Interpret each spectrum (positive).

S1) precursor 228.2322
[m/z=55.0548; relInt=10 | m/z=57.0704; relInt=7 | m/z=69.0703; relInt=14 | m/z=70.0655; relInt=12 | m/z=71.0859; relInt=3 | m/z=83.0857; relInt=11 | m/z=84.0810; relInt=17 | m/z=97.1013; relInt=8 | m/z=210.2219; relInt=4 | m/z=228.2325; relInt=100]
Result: Likely formula C14H29NO ([M+H]+, ion C14H30NO+). tR 322 s.
Peaks: 228.2325: C14H30NO+ precursor; 210.2219: C14H28N+ (loss of H2O); 97.1013: C7H13+ (loss of C7H17NO); 84.0810: C5H10N+ (loss of C9H20O); 83.0857: C6H11+ (loss of C8H19NO); 71.0859: C5H11+ (loss of C9H19NO); 70.0655: C4H8N+ (loss of C10H22O); 69.0703: C5H9+ (loss of C9H21NO); 57.0704: C4H9+ (loss of C10H21NO); 55.0548: C4H7+ (loss of C10H23NO)

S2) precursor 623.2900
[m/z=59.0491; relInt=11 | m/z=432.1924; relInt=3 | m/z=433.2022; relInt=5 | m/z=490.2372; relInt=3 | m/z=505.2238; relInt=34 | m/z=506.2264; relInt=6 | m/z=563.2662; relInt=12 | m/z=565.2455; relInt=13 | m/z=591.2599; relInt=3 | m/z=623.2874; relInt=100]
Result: No annotation. tR 316 s.

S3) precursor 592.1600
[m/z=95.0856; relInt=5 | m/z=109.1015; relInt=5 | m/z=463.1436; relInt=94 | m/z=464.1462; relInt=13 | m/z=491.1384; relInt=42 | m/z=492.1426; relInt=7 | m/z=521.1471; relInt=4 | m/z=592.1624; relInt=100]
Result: Not annotated. tR 317 s.

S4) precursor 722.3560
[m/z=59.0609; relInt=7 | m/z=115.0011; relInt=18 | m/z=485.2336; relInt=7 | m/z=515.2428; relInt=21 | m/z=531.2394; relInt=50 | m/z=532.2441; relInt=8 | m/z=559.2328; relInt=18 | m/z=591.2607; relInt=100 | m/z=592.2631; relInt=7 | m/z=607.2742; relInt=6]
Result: Unknown. tR 324 s.

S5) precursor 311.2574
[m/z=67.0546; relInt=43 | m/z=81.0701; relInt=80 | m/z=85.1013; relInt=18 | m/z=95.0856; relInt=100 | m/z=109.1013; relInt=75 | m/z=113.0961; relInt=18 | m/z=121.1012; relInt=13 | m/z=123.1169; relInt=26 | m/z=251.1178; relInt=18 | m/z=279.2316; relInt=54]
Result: Composition C19H35O3+; not identified further. Likely class: Fatty Acyls. tR 319 s.
Peaks: 279.2316: C18H31O2+ (loss of CH4O); 123.1169: C9H15+ (loss of C10H20O3); 121.1012: C9H13+ (loss of C10H22O3); 113.0961: C7H13O+ (loss of C12H22O2); 109.1013: C8H13+; 95.0856: C7H11+; 85.1013: C6H13+; 81.0701: C6H9+; 67.0546: C5H7+

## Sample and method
Source given for the study: environmental samples
MS platform: Q Exactive
Preparation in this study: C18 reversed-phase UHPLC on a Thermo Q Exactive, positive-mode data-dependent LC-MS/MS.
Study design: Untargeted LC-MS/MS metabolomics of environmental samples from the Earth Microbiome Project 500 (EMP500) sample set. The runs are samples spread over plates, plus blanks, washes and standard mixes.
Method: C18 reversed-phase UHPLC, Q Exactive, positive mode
Data set: EMP 500 Metabolomics
Keywords: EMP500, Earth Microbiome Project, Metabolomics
